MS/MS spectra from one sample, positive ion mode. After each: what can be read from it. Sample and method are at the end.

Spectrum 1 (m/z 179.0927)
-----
95.060: 453 (C5H7N2+ loss of C3H4N2O)
96.055: 150 (C4H6N3+ loss of C4H5NO)
110.071: 91 (C5H8N3+ loss of C3H3NO)
120.055: 148 (C6H6N3+ loss of C2H5NO)
137.082: 999 (C6H9N4+ loss of C2H2O)
179.093: 58 (C8H11N4O+ (precursor))
-----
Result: Likely formula C8H10N4O ([M+H]+, ion C8H11N4O+). Eluted at 24 s.

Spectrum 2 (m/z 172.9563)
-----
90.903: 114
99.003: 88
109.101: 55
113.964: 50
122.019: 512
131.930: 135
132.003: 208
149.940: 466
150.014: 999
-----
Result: Unknown. Eluted at 31 s.

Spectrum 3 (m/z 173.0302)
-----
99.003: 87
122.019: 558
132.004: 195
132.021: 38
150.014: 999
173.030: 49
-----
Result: Unknown. Eluted at 35 s.

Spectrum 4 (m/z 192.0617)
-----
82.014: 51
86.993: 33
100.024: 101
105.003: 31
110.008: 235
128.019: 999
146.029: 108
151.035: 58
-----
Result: Unassigned. Eluted at 35 s.

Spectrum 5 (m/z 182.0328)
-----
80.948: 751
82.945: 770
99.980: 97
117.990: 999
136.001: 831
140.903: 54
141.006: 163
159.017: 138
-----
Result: Not annotated. Eluted at 39 s.

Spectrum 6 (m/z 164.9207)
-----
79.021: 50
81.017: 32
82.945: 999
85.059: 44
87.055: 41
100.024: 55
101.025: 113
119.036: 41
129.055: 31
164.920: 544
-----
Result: Unknown. Eluted at 41 s.

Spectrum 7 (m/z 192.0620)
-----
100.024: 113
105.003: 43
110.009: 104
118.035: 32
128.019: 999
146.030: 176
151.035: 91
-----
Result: No confident match or formula. Eluted at 42 s.

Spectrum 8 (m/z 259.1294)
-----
80.948: 113
82.945: 105
140.903: 15
151.086: 7
156.954: 10
163.087: 9 (C9H11N2O+ loss of C2H8O4)
164.931: 11
170.081: 9 (C8H12NO3+ loss of C3H7NO2)
176.867: 37
184.084: 91 (C8H12N2O3+•)
185.092: 24 (C8H13N2O3+ loss of C3H6O2)
193.996: 6
194.878: 23
194.973: 7
194.998: 22
199.108: 9 (C9H15N2O3+ loss of C2H4O2)
208.084: 6
211.107: 8 (C10H15N2O3+ loss of CH4O2)
212.079: 26 (C9H12N2O4+•)
212.949: 7
213.009: 12
213.087: 54 (C9H13N2O4+ loss of C2H6O)
218.072: 9
223.108: 36 (C11H15N2O3+ loss of 2 H2O)
241.118: 9 (C11H17N2O4+ loss of H2O)
244.105: 197 (C10H16N2O5+•)
259.129: 999 (C11H19N2O5+ (precursor))
-----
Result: Likely formula C11H18N2O5 ([M+H]+, ion C11H19N2O5+). Eluted at 42 s.
Ranked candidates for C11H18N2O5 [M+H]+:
  aplysiapalythine C, CN=C1CC(O)(CO)CC(NCC(=O)O)=C1OC, p=17%
  COC1=C(NC=C(O)CO)CC(O)(CO)CC1=N (in silico), p=5%
  not listed, p=78%

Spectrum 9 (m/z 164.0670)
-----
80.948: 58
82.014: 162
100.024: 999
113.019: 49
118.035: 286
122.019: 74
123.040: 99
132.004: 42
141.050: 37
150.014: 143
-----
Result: No confident match or formula. Eluted at 43 s.

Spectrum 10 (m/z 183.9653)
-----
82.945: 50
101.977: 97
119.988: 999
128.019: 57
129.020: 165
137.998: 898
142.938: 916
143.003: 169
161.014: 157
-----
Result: Unassigned. Eluted at 44 s.

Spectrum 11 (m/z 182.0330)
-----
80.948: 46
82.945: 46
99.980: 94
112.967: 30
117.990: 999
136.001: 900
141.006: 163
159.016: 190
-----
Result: Unknown. Eluted at 45 s.

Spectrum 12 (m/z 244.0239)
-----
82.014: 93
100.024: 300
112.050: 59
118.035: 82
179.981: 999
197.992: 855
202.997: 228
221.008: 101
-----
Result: No annotation. Eluted at 46 s.

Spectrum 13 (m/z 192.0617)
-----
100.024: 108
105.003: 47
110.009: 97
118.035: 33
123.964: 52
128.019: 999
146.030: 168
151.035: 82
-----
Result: Unassigned. Eluted at 48 s.

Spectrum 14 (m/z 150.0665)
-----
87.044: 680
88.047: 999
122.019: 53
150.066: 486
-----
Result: Unknown. Eluted at 49 s.

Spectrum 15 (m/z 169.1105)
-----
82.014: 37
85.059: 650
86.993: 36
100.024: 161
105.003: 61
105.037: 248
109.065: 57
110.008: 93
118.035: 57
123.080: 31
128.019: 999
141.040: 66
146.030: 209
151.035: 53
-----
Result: No confident match or formula. Eluted at 51 s.

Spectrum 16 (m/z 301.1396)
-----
86.096: 6 (C5H12N+)
138.055: 7 (C7H8NO2+)
140.070: 8 (C7H10NO2+)
149.071: 12 (C8H9N2O+)
152.070: 10 (C8H10NO2+)
163.050: 10 (C8H7N2O2+)
165.065: 29 (C8H9N2O2+)
172.943: 6
176.071: 6 (C10H10NO2+)
190.952: 9
193.098: 23 (C10H13N2O2+)
194.105: 9
195.077: 8 (C9H11N2O3+)
195.959: 16
196.060: 8 (C9H10NO4+)
197.092: 6 (C9H13N2O3+)
198.076: 7 (C9H12NO4+)
209.056: 29
211.107: 6 (C10H15N2O3+ loss of C3H6O3)
213.087: 127 (C9H13N2O4+ loss of C4H8O2)
213.969: 11
216.086: 5 (C9H14NO5+ loss of C4H7NO)
227.103: 10 (C10H15N2O4+ loss of C3H6O2)
237.087: 17 (C11H13N2O4+ loss of C2H8O2)
237.124: 6 (C12H17N2O3+ loss of CH2O2 + H2O)
238.095: 8
242.126: 56 (C11H18N2O4+•)
245.113: 15 (C10H17N2O5+ loss of C3H4O)
253.118: 17 (C12H17N2O4+ loss of CH4O2)
255.097: 13 (C11H15N2O5+ loss of C2H6O)
255.135: 8
257.077: 133 (C10H13N2O6+ loss of C3H8)
283.092: 12
283.130: 11
286.116: 94 (C12H18N2O6+•)
301.139: 999 (C13H21N2O6+ (precursor))
-----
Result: Likely formula C13H20N2O6 ([M+H]+, ion C13H21N2O6+). Eluted at 59 s.

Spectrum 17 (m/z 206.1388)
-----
75.044: 113 (C3H7O2+)
84.044: 14 (C4H6NO+)
84.081: 15 (C5H10N+)
86.060: 21 (C4H8NO+)
87.044: 42 (C4H7O2+)
88.076: 18 (C4H10NO+)
89.023: 21 (C3H5O3+)
97.028: 29 (C5H5O2+)
98.060: 53 (C5H8NO+)
99.044: 18 (C5H7O2+)
100.076: 11 (C5H10NO+)
101.060: 21 (C5H9O2+)
102.055: 11 (C4H8NO2+)
103.039: 16 (C4H7O3+)
104.107: 11 (C5H14NO+)
111.044: 9 (C6H7O2+ loss of C3H13NO2)
112.075: 18 (C6H10NO+ loss of C3H10O3)
113.059: 14 (C6H9O2+ loss of C3H11NO2)
114.055: 53
114.091: 12 (C6H12NO+ loss of C3H8O3)
116.053: 25
116.070: 26 (C5H10NO2+ loss of C4H10O2)
118.086: 9 (C5H12NO2+ loss of C4H8O2)
126.055: 21 (C6H8NO2+ loss of C3H12O2)
128.071: 11 (C6H10NO2+ loss of C3H10O2)
133.034: 10
142.039: 20
142.086: 41 (C7H12NO2+ loss of C2H8O2)
146.081: 12 (C6H12NO3+ loss of C3H8O)
147.065: 82 (C6H11O4+ loss of C3H9N)
156.065: 63
156.102: 13 (C8H14NO2+ loss of CH6O2)
174.076: 35
174.112: 68 (C8H16NO3+ loss of CH4O)
188.107: 32
206.139: 999 (C9H20NO4+ (precursor))
-----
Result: Composition C9H20NO4+; not identified further. Eluted at 59 s.

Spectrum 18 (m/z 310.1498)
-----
84.045: 33
85.028: 36
86.096: 65 (C5H12N+)
87.044: 36
98.060: 75 (C5H8NO+)
103.039: 241 (C4H7O3+)
116.070: 81 (C5H10NO2+)
130.086: 185 (C6H12NO2+)
132.102: 52 (C6H14NO2+)
144.065: 184 (C6H10NO3+)
148.097: 380 (C6H14NO3+)
158.081: 999 (C7H12NO3+)
171.023: 37
218.102: 515 (C9H16NO5+ loss of C3H8O3)
278.124: 43 (C11H20NO7+ loss of CH4O)
-----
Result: Likely formula C12H23NO8 ([M+H]+, ion C12H24NO8+). Eluted at 59 s.
Ranked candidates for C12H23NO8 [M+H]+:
  COC1OC(CC2(CO)NCC(O)C2O)C(O)C(O)C1O, p=7%
  COC1OC(CN2CC(O)C(O)C2CO)C(O)C(O)C1O, p=5%
  not listed, p=88%

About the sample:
Source given for the study: environmental samples
Acquired on: Q Exactive
Preparation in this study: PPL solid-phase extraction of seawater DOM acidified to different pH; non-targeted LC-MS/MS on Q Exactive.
This injection: treatment: sample pH 3 before extraction; setting: coastal pier, seawater; material: seawater dissolved organic matter; extract: PPL solid-phase extraction at pH 3
Project: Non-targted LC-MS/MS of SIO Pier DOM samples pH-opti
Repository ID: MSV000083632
